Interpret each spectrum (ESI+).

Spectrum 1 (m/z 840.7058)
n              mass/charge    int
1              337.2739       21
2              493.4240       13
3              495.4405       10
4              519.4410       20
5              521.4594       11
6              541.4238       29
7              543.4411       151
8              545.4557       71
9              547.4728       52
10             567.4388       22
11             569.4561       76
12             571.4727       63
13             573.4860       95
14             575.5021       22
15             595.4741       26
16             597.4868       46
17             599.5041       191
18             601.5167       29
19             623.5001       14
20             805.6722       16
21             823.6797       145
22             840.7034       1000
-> Level 3: TG 50:6 | C53H90O6 | [M+NH4]+. Eluted at 9.6 min.
Peak assignments: 840.7034 C53H94NO6+ (precursor); 823.6797 C53H91O6+ (loss of NH3); 805.6722 C53H89O5+ (loss of H2O + NH3); 623.5001 C41H67O4+; 601.5167 C39H69O4+; 599.5041 C39H67O4+; 597.4868 C39H65O4+; 595.4741 C39H63O4+; 575.5021 C37H67O4+; 573.4860 C37H65O4+; 571.4727 C37H63O4+; 569.4561 C37H61O4+; 567.4388 C37H59O4+; 547.4728 C35H63O4+; 545.4557 C35H61O4+; 543.4411 C35H59O4+; 541.4238 C35H57O4+; 521.4594 C33H61O4+; 519.4410 C33H59O4+; 495.4405 C31H59O4+; 493.4240 C31H57O4+; 337.2739 C21H37O3+

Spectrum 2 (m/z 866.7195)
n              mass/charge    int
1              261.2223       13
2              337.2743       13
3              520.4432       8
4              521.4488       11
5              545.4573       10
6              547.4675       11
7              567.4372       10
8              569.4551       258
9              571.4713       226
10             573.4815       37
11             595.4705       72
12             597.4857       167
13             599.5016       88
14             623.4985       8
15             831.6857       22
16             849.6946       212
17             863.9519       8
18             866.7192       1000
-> Level 3: TG 52:7 | C55H92O6 | [M+NH4]+. Sum composition; the individual chains are not resolved. Eluted at 9.6 min.
Peak assignments: 866.7192 C55H96NO6+ (precursor); 849.6946 C55H93O6+ (loss of NH3); 831.6857 C55H91O5+ (loss of H2O + NH3); 599.5016 C39H67O4+; 597.4857 C39H65O4+; 595.4705 C39H63O4+; 571.4713 C37H63O4+; 569.4551 C37H61O4+; 337.2743 C21H37O3+; 261.2223 C18H29O+

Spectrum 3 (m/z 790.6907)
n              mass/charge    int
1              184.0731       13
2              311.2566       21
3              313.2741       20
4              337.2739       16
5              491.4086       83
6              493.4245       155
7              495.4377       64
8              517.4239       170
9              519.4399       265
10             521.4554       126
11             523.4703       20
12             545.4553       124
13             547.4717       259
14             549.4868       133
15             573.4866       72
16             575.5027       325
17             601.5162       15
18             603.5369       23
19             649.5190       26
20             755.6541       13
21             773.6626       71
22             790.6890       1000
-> Level 3: TG 46:3 | C49H88O6 | [M+NH4]+. Eluted at 9.6 min.
Peak assignments: 790.6890 C49H92NO6+ (precursor); 773.6626 C49H89O6+ (loss of NH3); 755.6541 C49H87O5+ (loss of H2O + NH3); 603.5369 C39H71O4+; 601.5162 C39H69O4+; 575.5027 C37H67O4+; 573.4866 C37H65O4+; 549.4868 C35H65O4+; 547.4717 C35H63O4+; 545.4553 C35H61O4+; 523.4703 C33H63O4+; 521.4554 C33H61O4+; 519.4399 C33H59O4+; 517.4239 C33H57O4+; 493.4245 C31H57O4+; 491.4086 C31H55O4+; 337.2739 C21H37O3+; 313.2741 C19H37O3+; 311.2566 C19H35O3+

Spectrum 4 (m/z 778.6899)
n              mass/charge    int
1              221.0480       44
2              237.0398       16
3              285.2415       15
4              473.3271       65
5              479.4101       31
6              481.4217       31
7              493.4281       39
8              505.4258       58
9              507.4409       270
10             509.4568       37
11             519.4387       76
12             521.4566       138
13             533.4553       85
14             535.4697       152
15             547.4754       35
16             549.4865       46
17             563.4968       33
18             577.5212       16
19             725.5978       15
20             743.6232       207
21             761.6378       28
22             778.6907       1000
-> Lipid: TG 45:2 (C48H88O6, [M+NH4]+). Sum composition; the individual chains are not resolved. Eluted at 9.7 min.
Peak assignments: 778.6907 C48H92NO6+ (precursor); 577.5212 C37H69O4+; 549.4865 C35H65O4+; 547.4754 C35H63O4+; 535.4697 C34H63O4+; 533.4553 C34H61O4+; 521.4566 C33H61O4+; 519.4387 C33H59O4+; 509.4568 C32H61O4+; 507.4409 C32H59O4+; 505.4258 C32H57O4+; 493.4281 C31H57O4+; 479.4101 C30H55O4+; 285.2415 C17H33O3+

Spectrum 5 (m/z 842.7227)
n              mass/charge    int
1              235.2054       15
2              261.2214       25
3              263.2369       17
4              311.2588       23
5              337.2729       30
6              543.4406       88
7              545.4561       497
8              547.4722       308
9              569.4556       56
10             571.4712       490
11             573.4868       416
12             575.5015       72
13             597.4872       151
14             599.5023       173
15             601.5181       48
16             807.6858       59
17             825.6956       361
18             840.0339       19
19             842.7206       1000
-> Level 3: TG 50:5 | C53H92O6 | [M+NH4]+. Eluted at 9.7 min.
Peak assignments: 842.7206 C53H96NO6+ (precursor); 825.6956 C53H93O6+ (loss of NH3); 807.6858 C53H91O5+ (loss of H2O + NH3); 601.5181 C39H69O4+; 599.5023 C39H67O4+; 597.4872 C39H65O4+; 575.5015 C37H67O4+; 573.4868 C37H65O4+; 571.4712 C37H63O4+; 569.4556 C37H61O4+; 547.4722 C35H63O4+; 545.4561 C35H61O4+; 543.4406 C35H59O4+; 337.2729 C21H37O3+; 311.2588 C19H35O3+; 261.2214 C18H29O+

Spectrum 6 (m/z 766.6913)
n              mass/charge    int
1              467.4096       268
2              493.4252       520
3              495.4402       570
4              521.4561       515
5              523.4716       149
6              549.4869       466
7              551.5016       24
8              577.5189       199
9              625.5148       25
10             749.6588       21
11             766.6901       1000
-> Lipid: TG 44:1 (C47H88O6, [M+NH4]+). Eluted at 9.8 min.
Peak assignments: 766.6901 C47H92NO6+ (precursor); 577.5189 C37H69O4+; 551.5016 C35H67O4+; 549.4869 C35H65O4+; 523.4716 C33H63O4+; 521.4561 C33H61O4+; 495.4402 C31H59O4+; 493.4252 C31H57O4+; 467.4096 C29H55O4+

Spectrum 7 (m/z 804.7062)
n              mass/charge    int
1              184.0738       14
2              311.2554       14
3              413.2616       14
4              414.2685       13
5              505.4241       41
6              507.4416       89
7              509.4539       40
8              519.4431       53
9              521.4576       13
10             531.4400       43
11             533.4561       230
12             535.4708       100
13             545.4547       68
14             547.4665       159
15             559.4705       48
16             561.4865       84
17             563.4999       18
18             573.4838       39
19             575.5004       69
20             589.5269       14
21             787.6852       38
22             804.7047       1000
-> triacylglycerol; TG 47:3; C50H90O6; [M+NH4]+. Sum composition; the individual chains are not resolved. Eluted at 9.8 min.
Peak assignments: 804.7047 C50H94NO6+ (precursor); 787.6852 C50H91O6+ (loss of NH3); 575.5004 C37H67O4+; 561.4865 C36H65O4+; 559.4705 C36H63O4+; 545.4547 C35H61O4+; 535.4708 C34H63O4+; 533.4561 C34H61O4+; 531.4400 C34H59O4+; 521.4576 C33H61O4+; 519.4431 C33H59O4+; 509.4539 C32H61O4+; 507.4416 C32H59O4+; 505.4241 C32H57O4+

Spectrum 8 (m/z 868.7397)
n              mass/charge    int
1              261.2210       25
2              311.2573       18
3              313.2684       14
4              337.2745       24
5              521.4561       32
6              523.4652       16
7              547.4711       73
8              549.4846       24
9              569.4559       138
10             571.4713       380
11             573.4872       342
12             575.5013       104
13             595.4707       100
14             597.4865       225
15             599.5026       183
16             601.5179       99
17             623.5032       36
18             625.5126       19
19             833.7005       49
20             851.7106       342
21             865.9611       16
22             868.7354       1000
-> Level 3: TG 52:6 | C55H94O6 | [M+NH4]+. Eluted at 9.8 min.
Peak assignments: 868.7354 C55H98NO6+ (precursor); 851.7106 C55H95O6+ (loss of NH3); 833.7005 C55H93O5+ (loss of H2O + NH3); 623.5032 C41H67O4+; 601.5179 C39H69O4+; 599.5026 C39H67O4+; 597.4865 C39H65O4+; 595.4707 C39H63O4+; 575.5013 C37H67O4+; 573.4872 C37H65O4+; 571.4713 C37H63O4+; 569.4559 C37H61O4+; 549.4846 C35H65O4+; 547.4711 C35H63O4+; 521.4561 C33H61O4+; 337.2745 C21H37O3+; 311.2573 C19H35O3+; 261.2210 C18H29O+

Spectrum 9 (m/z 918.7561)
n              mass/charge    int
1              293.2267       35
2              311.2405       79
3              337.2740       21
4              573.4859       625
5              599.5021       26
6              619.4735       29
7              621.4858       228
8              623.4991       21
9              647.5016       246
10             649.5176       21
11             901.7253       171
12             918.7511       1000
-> Lipid: TG 56:9 (C59H96O6, [M+NH4]+). Sum composition; the individual chains are not resolved. Eluted at 9.8 min.
Peak assignments: 918.7511 C59H100NO6+ (precursor); 901.7253 C59H97O6+ (loss of NH3); 647.5016 C43H67O4+; 621.4858 C41H65O4+; 619.4735 C41H63O4+; 599.5021 C39H67O4+; 573.4859 C37H65O4+; 293.2267 C22H29+

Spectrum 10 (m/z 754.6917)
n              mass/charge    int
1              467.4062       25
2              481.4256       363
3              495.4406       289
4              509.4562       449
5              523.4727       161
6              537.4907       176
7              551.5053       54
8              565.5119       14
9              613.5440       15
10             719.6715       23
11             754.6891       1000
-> triacylglycerol; TG 43:0; C46H88O6; [M+NH4]+. Eluted at 9.9 min.
Peak assignments: 754.6891 C46H92NO6+ (precursor); 551.5053 C35H67O4+; 537.4907 C34H65O4+; 523.4727 C33H63O4+; 509.4562 C32H61O4+; 495.4406 C31H59O4+; 481.4256 C30H57O4+

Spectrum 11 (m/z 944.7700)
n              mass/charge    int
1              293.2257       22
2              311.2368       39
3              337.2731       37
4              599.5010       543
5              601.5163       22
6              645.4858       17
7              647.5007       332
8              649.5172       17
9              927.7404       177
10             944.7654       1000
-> triacylglycerol; TG 58:10; C61H98O6; [M+NH4]+. Eluted at 9.9 min.
Peak assignments: 944.7654 C61H102NO6+ (precursor); 927.7404 C61H99O6+ (loss of NH3); 647.5007 C43H67O4+; 601.5163 C39H69O4+; 599.5010 C39H67O4+; 337.2731 C21H37O3+; 311.2368 C22H31O+; 293.2257 C22H29+

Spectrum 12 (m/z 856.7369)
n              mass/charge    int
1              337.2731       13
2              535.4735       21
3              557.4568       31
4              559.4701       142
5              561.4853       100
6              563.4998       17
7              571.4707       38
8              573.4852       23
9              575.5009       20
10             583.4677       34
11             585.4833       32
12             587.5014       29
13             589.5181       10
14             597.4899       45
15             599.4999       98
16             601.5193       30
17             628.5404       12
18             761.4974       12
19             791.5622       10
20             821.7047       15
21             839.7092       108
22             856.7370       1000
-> [M+NH4]+ of TG 51:5, C54H94O6 (rule-based lipid annotation). Eluted at 9.9 min.
Peak assignments: 856.7370 C54H98NO6+ (precursor); 839.7092 C54H95O6+ (loss of NH3); 821.7047 C54H93O5+ (loss of H2O + NH3); 601.5193 C39H69O4+; 597.4899 C39H65O4+; 589.5181 C38H69O4+; 587.5014 C38H67O4+; 575.5009 C37H67O4+; 573.4852 C37H65O4+; 571.4707 C37H63O4+; 561.4853 C36H65O4+; 559.4701 C36H63O4+; 557.4568 C36H61O4+; 535.4735 C34H63O4+; 337.2731 C21H37O3+

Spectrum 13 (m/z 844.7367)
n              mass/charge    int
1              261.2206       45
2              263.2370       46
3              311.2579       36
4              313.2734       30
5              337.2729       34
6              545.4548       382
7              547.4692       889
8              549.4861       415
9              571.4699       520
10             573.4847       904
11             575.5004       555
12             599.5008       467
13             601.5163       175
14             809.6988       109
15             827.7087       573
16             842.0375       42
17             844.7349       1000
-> Level 3: TG 50:4 | C53H94O6 | [M+NH4]+. Eluted at 9.9 min.
Peak assignments: 844.7349 C53H98NO6+ (precursor); 827.7087 C53H95O6+ (loss of NH3); 809.6988 C53H93O5+ (loss of H2O + NH3); 601.5163 C39H69O4+; 599.5008 C39H67O4+; 575.5004 C37H67O4+; 573.4847 C37H65O4+; 571.4699 C37H63O4+; 549.4861 C35H65O4+; 547.4692 C35H63O4+; 545.4548 C35H61O4+; 263.2370 C18H31O+; 261.2206 C18H29O+

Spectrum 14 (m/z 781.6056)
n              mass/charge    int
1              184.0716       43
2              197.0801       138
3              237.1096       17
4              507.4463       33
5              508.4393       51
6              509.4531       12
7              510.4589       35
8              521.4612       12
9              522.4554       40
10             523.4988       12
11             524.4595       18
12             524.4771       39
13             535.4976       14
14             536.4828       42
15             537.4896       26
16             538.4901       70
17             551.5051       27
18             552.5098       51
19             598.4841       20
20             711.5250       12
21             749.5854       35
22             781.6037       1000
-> No confident match or formula. Eluted at 10.0 min.

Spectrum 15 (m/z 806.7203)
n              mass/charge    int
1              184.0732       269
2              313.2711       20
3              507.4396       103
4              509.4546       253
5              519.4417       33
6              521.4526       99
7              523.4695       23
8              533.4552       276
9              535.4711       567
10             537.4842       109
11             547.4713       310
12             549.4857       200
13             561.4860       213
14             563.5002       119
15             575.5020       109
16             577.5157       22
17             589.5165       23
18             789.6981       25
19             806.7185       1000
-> [M+NH4]+ of TG 47:2, C50H92O6 (rule-based lipid annotation). Eluted at 10.0 min.
Peak assignments: 806.7185 C50H96NO6+ (precursor); 789.6981 C50H93O6+ (loss of NH3); 589.5165 C38H69O4+; 575.5020 C37H67O4+; 563.5002 C36H67O4+; 561.4860 C36H65O4+; 549.4857 C35H65O4+; 547.4713 C35H63O4+; 535.4711 C34H63O4+; 533.4552 C34H61O4+; 519.4417 C33H59O4+; 509.4546 C32H61O4+; 507.4396 C32H59O4+

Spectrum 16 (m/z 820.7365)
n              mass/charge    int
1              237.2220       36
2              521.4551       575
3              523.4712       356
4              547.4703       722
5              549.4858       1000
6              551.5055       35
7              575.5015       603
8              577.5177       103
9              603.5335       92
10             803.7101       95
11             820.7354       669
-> [M+NH4]+ of TG 48:2, C51H94O6 (rule-based lipid annotation). Sum composition; the individual chains are not resolved. Eluted at 10.1 min.
Peak assignments: 820.7354 C51H98NO6+ (precursor); 803.7101 C51H95O6+ (loss of NH3); 603.5335 C39H71O4+; 577.5177 C37H69O4+; 575.5015 C37H67O4+; 549.4858 C35H65O4+; 547.4703 C35H63O4+; 523.4712 C33H63O4+; 521.4551 C33H61O4+

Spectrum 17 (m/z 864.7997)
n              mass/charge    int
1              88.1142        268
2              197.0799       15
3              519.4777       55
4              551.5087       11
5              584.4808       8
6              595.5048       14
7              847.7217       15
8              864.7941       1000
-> No confident match or formula. Eluted at 10.1 min.

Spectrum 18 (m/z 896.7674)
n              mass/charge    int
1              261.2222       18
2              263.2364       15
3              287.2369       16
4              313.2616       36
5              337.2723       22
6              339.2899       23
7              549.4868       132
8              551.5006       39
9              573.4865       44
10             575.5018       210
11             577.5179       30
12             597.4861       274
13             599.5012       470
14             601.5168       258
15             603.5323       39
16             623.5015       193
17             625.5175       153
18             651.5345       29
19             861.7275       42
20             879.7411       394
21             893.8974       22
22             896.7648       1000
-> Lipid: TG 54:6 (C57H98O6, [M+NH4]+). Eluted at 10.1 min.
Peak assignments: 896.7648 C57H102NO6+ (precursor); 879.7411 C57H99O6+ (loss of NH3); 651.5345 C43H71O4+; 625.5175 C41H69O4+; 623.5015 C41H67O4+; 603.5323 C39H71O4+; 601.5168 C39H69O4+; 599.5012 C39H67O4+; 597.4861 C39H65O4+; 577.5179 C37H69O4+; 575.5018 C37H67O4+; 573.4865 C37H65O4+; 551.5006 C35H67O4+; 549.4868 C35H65O4+; 339.2899 C21H39O3+; 337.2723 C21H37O3+

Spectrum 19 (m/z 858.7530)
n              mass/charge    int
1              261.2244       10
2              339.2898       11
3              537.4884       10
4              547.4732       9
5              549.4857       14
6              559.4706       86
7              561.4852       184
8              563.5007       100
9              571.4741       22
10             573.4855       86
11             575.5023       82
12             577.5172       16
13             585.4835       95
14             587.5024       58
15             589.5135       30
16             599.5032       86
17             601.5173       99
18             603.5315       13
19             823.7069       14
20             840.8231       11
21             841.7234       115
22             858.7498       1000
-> triacylglycerol; TG 51:4; C54H96O6; [M+NH4]+. Only the total of carbons and double bonds is known. Eluted at 10.1 min.
Peak assignments: 858.7498 C54H100NO6+ (precursor); 841.7234 C54H97O6+ (loss of NH3); 603.5315 C39H71O4+; 601.5173 C39H69O4+; 599.5032 C39H67O4+; 587.5024 C38H67O4+; 577.5172 C37H69O4+; 575.5023 C37H67O4+; 573.4855 C37H65O4+; 571.4741 C37H63O4+; 563.5007 C36H67O4+; 561.4852 C36H65O4+; 559.4706 C36H63O4+; 549.4857 C35H65O4+; 547.4732 C35H63O4+; 537.4884 C34H65O4+; 339.2898 C21H39O3+

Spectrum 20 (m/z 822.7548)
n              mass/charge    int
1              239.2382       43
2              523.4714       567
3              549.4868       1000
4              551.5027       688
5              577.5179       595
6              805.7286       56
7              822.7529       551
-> Level 3: TG 48:1 | C51H96O6 | [M+NH4]+. Eluted at 10.3 min.
Peak assignments: 822.7529 C51H100NO6+ (precursor); 805.7286 C51H97O6+ (loss of NH3); 577.5179 C37H69O4+; 551.5027 C35H67O4+; 549.4868 C35H65O4+; 523.4714 C33H63O4+; 239.2382 C16H31O+

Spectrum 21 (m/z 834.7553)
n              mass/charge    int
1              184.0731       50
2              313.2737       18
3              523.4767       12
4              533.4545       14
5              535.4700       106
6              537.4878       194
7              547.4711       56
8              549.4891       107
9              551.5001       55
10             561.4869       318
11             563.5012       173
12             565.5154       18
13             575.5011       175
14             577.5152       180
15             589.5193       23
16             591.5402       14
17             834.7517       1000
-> triacylglycerol; TG 49:2; C52H96O6; [M+NH4]+. Eluted at 10.3 min.
Peak assignments: 834.7517 C52H100NO6+ (precursor); 589.5193 C38H69O4+; 575.5011 C37H67O4+; 563.5012 C36H67O4+; 561.4869 C36H65O4+; 549.4891 C35H65O4+; 547.4711 C35H63O4+; 537.4878 C34H65O4+; 535.4700 C34H63O4+; 533.4545 C34H61O4+; 313.2737 C19H37O3+

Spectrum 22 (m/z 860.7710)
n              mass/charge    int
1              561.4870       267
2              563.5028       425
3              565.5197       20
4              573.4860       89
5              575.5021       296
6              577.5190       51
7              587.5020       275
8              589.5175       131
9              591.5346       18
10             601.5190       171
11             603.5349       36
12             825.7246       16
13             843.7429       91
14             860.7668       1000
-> Lipid: TG 51:3 (C54H98O6, [M+NH4]+). Eluted at 10.3 min.
Peak assignments: 860.7668 C54H102NO6+ (precursor); 843.7429 C54H99O6+ (loss of NH3); 603.5349 C39H71O4+; 601.5190 C39H69O4+; 591.5346 C38H71O4+; 589.5175 C38H69O4+; 587.5020 C38H67O4+; 577.5190 C37H69O4+; 575.5021 C37H67O4+; 573.4860 C37H65O4+; 565.5197 C36H69O4+; 563.5028 C36H67O4+; 561.4870 C36H65O4+

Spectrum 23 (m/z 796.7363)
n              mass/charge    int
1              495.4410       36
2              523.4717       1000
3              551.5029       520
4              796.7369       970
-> triacylglycerol; TG 46:0; C49H94O6; [M+NH4]+. Eluted at 10.3 min.
Peak assignments: 796.7369 C49H98NO6+ (precursor); 551.5029 C35H67O4+; 523.4717 C33H63O4+

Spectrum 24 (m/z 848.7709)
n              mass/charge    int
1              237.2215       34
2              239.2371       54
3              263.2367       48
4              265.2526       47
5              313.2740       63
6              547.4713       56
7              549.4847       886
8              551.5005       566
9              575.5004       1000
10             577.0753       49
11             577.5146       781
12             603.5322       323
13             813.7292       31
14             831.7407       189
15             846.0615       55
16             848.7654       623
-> Lipid: TG 50:2 (C53H98O6, [M+NH4]+). Eluted at 10.3 min.
Peak assignments: 848.7654 C53H102NO6+ (precursor); 831.7407 C53H99O6+ (loss of NH3); 603.5322 C39H71O4+; 575.5004 C37H67O4+; 551.5005 C35H67O4+; 549.4847 C35H65O4+; 547.4713 C35H63O4+; 313.2740 C19H37O3+; 265.2526 C18H33O+; 263.2367 C18H31O+; 239.2371 C16H31O+

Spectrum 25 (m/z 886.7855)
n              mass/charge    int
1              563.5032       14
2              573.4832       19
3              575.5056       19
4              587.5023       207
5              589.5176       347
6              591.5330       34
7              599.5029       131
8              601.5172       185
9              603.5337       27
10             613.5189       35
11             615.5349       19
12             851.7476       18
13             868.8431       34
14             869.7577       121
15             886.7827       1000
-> Lipid: TG 53:4 (C56H100O6, [M+NH4]+). Eluted at 10.3 min.
Peak assignments: 886.7827 C56H104NO6+ (precursor); 869.7577 C56H101O6+ (loss of NH3); 851.7476 C56H99O5+ (loss of H2O + NH3); 615.5349 C40H71O4+; 613.5189 C40H69O4+; 603.5337 C39H71O4+; 601.5172 C39H69O4+; 599.5029 C39H67O4+; 591.5330 C38H71O4+; 589.5176 C38H69O4+; 587.5023 C38H67O4+; 575.5056 C37H67O4+; 563.5032 C36H67O4+

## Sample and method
Run type: pooled QC
Title: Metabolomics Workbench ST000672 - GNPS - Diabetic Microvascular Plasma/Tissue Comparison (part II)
